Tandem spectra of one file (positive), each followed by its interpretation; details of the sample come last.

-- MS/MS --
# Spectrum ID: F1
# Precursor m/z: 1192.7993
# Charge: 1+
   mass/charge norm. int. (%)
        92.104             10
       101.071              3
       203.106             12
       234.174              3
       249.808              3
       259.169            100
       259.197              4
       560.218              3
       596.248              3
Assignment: Unknown. tR 3.0 min. CE 30.

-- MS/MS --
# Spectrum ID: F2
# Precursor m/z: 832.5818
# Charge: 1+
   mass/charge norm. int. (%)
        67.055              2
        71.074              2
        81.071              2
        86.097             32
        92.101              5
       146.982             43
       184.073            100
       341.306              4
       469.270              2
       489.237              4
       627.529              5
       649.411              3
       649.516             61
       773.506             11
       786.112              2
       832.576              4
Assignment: The ion is C46H84NNaO8P+. Likely class: Glycerophospholipids. tR 3.0 min. CE 30.
Peak formulas, by exact mass: 86.097 C5H12N+ | 146.982 C2H5NaO4P+ | 341.306 C21H41O3+ | 832.576 precursor

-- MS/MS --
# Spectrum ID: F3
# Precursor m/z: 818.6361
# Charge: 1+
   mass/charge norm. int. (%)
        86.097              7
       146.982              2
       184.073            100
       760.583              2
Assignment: No confident match or formula. tR 3.1 min. CE 30.

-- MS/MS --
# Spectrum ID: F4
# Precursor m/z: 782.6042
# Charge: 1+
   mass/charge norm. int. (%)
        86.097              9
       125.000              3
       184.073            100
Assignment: Tentative composition C45H85NO7P+. tR 3.1 min. CE 30.
Peak formulas, by exact mass: 86.097 C5H12N+ | 184.073 C5H15NO4P+

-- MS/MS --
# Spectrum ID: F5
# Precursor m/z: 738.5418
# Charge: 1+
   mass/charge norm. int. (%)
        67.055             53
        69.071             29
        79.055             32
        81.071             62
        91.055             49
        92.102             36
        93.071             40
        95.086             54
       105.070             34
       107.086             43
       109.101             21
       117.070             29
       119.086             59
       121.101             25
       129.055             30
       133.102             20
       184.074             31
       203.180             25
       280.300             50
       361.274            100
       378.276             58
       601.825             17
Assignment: The ion is C42H77NO7P+. Likely class: Glycerophospholipids. tR 3.1 min. CE 30.
Peak formulas, by exact mass: 67.055 C5H7+ | 69.071 C5H9+ | 79.055 C6H7+ | 81.071 C6H9+ | 91.055 C7H7+ | 93.071 C7H9+ | 95.086 C7H11+ | 105.070 C8H9+ | 107.086 C8H11+ | 109.101 C8H13+ | 117.070 C9H9+ | 119.086 C9H11+ | 121.101 C9H13+ | 129.055 C6H9O3+ | 133.102 C10H13+ | 184.074 C5H15NO4P+ | 203.180 C15H23+ | 280.300 C19H38N+ | 361.274 C23H37O3+

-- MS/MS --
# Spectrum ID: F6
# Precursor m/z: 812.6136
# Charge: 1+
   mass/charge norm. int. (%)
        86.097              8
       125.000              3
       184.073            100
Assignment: phosphatidylcholine; PC 38:3; C46H86NO8P; [M+H]+. tR 3.1 min. CE 30.
Peak formulas, by exact mass: 86.097 C5H12N+ | 184.073 C5H15NO4P+

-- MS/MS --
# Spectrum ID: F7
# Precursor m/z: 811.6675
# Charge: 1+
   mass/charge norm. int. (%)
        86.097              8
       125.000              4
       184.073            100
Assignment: Fragments are those of a sphingomyelin. Mass fits SM 42:3;O2, C47H91N2O6P, as [M+H]+. tR 3.1 min. CE 30.
Peak formulas, by exact mass: 86.097 C5H12N+ | 184.073 C5H15NO4P+

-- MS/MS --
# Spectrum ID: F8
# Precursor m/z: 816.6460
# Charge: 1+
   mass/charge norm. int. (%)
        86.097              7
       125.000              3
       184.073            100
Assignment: phosphatidylcholine; PC 38:1; C46H90NO8P; [M+H]+. tR 3.1 min. CE 30.
Peak formulas, by exact mass: 86.097 C5H12N+ | 184.073 C5H15NO4P+

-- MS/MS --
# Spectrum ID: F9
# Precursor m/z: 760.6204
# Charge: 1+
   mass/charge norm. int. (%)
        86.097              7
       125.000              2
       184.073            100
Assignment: [M+H]+ of PC O-35:1, C43H86NO7P (rule-based lipid annotation). tR 3.1 min. CE 30.
Peak formulas, by exact mass: 86.097 C5H12N+ | 184.073 C5H15NO4P+

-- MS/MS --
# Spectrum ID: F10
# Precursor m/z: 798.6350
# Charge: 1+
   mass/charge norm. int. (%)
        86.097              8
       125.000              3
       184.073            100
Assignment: ether phosphatidylcholine; PC O-38:3; C46H88NO7P; [M+H]+. tR 3.2 min. CE 30.
Peak formulas, by exact mass: 86.097 C5H12N+ | 184.073 C5H15NO4P+

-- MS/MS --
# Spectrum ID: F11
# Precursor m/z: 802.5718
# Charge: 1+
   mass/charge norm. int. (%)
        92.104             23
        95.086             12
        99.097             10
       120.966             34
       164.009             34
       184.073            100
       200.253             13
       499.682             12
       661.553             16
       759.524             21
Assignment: The ion is C45H82NNaO7P+. Likely class: Glycerophospholipids. This ion alone may not settle the call. tR 3.2 min. CE 30.
Peak formulas, by exact mass: 95.086 C7H11+ | 164.009 C2H8NNaO4P+

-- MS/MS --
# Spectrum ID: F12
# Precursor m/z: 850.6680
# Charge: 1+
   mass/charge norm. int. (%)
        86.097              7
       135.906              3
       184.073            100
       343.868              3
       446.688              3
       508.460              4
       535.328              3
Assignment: ether phosphatidylcholine; PC O-42:5; C50H92NO7P; [M+H]+. tR 3.2 min. CE 30.
Peak formulas, by exact mass: 86.097 C5H12N+ | 184.073 C5H15NO4P+

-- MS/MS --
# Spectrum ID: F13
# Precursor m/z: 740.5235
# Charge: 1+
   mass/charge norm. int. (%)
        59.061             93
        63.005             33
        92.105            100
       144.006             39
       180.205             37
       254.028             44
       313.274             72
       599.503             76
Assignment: PE 36:4, C41H74NO8P, [M+H]+; phosphatidylethanolamine by its class-specific fragments. Sum composition; the individual chains are not resolved. tR 3.3 min. CE 30.
Peak formulas, by exact mass: 144.006 CH7NO5P+

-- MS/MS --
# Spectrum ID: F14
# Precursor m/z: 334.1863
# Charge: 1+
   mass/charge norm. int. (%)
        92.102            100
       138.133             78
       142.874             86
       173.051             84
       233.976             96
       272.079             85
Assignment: Unassigned. tR 3.5 min. CE 30.

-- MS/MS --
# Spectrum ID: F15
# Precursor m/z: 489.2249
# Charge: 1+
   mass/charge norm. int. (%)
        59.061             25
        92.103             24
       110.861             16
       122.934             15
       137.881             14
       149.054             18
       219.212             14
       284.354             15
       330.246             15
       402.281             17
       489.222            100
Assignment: No confident match or formula. tR 3.6 min. CE 30.

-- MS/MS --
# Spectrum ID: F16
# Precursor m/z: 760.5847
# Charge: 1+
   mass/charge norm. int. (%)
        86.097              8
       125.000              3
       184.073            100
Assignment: Ion C42H83NO8P+, likely [M+H]+ of C42H82NO8P; structure open. Likely class: Glycerophospholipids. tR 3.7 min. CE 30.
Peak formulas, by exact mass: 86.097 C5H12N+ | 184.073 C5H15NO4P+

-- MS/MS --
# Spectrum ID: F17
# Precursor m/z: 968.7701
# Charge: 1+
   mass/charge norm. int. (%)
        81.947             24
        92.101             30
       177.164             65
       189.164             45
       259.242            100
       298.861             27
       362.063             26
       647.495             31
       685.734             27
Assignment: The ion is C63H102NO6+. Likely class: Prenol lipids. tR 3.8 min. CE 30.
Peak formulas, by exact mass: 177.164 C13H21+ | 189.164 C14H21+ | 259.242 C19H31+ | 647.495 C42H65NO4+•

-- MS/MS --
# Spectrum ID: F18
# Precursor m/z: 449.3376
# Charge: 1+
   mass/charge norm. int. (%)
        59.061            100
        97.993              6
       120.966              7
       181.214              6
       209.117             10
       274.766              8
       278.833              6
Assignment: Not annotated. tR 4.0 min. CE 30.

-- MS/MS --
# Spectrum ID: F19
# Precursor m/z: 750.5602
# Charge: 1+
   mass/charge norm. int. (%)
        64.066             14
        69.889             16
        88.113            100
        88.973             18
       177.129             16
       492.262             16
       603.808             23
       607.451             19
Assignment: Not annotated. tR 4.2 min. CE 30.

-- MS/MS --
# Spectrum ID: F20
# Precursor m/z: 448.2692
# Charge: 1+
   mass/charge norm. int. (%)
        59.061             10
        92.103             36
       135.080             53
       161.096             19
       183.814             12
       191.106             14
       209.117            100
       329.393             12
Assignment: Ion C25H38NO6+, likely [M+NH4]+ of C25H34O6; structure open. Likely class: Benzene and substituted derivatives. tR 4.5 min. CE 30.
Peak formulas, by exact mass: 135.080 C9H11O+ | 161.096 C11H13O+ | 209.117 C12H17O3+

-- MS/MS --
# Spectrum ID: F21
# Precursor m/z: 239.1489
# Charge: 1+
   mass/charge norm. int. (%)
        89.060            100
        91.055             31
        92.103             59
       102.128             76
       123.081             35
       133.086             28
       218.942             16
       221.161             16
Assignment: Ion C10H23O6+, likely [M+H]+ of C10H22O6; structure open. Likely class: Organooxygen compounds. tR 4.7 min. CE 30.
Peak formulas, by exact mass: 89.060 C4H9O2+ loss of C6H14O4 | 91.055 C7H7+ loss of C3H16O6 | 123.081 C8H11O+ loss of C2H12O5 | 133.086 C6H13O3+ loss of C4H10O3
Chance of each structure for C10H22O6 [M+H]+: pentaethylene glycol, OCCOCCOCCOCCOCCO (0.45) | something else (0.55)

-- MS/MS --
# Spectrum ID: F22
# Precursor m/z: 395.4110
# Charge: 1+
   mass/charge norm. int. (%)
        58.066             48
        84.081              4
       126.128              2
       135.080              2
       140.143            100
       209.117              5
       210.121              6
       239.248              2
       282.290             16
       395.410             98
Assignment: The ion is C24H51N4+. Likely class: Piperidines. tR 4.8 min. CE 30.
Peak formulas, by exact mass: 58.066 C3H8N+ | 140.143 C9H18N+ | 395.410 precursor

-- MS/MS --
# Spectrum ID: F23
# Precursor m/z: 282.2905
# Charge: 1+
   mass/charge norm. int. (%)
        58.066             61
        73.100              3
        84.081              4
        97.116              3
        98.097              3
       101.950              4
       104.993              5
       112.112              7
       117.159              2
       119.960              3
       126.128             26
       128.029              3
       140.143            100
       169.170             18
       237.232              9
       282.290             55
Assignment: Ion C17H36N3+, likely [M+H]+ of C17H35N3; structure open. tR 4.8 min. CE 30.
Peak formulas, by exact mass: 58.066 C3H8N+ | 84.081 C5H10N+ loss of C12H26N2 | 112.112 C7H14N+ loss of C10H22N2 | 126.128 C8H16N+ loss of C9H20N2 | 140.143 C9H18N+ loss of C8H18N2 | 169.170 C10H21N2+ loss of C7H15N | 282.290 precursor
Chance of each structure for C17H35N3 [M+H]+: CC1CN(C)C(C)CC1NC1CC(C)(C)NC(C)(C)C1 (0.13) | something else (0.87)

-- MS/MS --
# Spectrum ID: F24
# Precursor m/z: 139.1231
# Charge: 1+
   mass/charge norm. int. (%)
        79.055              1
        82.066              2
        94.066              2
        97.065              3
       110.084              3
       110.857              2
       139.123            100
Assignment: The ion is C8H15N2+. tR 4.9 min. CE 30.
Peak formulas, by exact mass: 79.055 C6H7+ loss of C2H8N2 | 82.066 C5H8N+ loss of C3H7N | 94.066 C6H8N+ loss of C2H7N | 139.123 precursor

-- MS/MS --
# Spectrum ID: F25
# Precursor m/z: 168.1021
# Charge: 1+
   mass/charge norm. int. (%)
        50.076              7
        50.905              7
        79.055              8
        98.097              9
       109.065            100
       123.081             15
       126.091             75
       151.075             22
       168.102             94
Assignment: Ion C9H14NO2+, likely [M+H]+ of C9H13NO2; structure open. tR 5.0 min. CE 30.
Peak formulas, by exact mass: 79.055 C6H7+ loss of C3H7NO2 | 98.097 C6H12N+ loss of C3H2O2 | 109.065 C7H9O+ loss of C2H5NO | 123.081 C8H11O+ loss of CH3NO | 126.091 C7H12NO+ loss of C2H2O | 151.075 C9H11O2+ loss of NH3 | 168.102 precursor
Chance of each structure: Azaspirodecanedione, O=C1CC2(CCCC2)CC(=O)N1 as [M+H]+ (0.34) | p-Tolyl acetate, CC(=O)Oc1ccc(C)cc1 as [M+NH4]+ (0.12) | o-Tolyl acetate, CC(=O)Oc1ccccc1C as [M+NH4]+ (0.04) | something else (0.50)

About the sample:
Organism or sample type: Homo sapiens
MS platform: Thermo Q Exactive Orbitrap
Material: cultured CD34+-derived reticulocytes
Extract: MeOH:MeCN:H2O (5:3:2)
Method: lipidomics, positive mode
Dataset: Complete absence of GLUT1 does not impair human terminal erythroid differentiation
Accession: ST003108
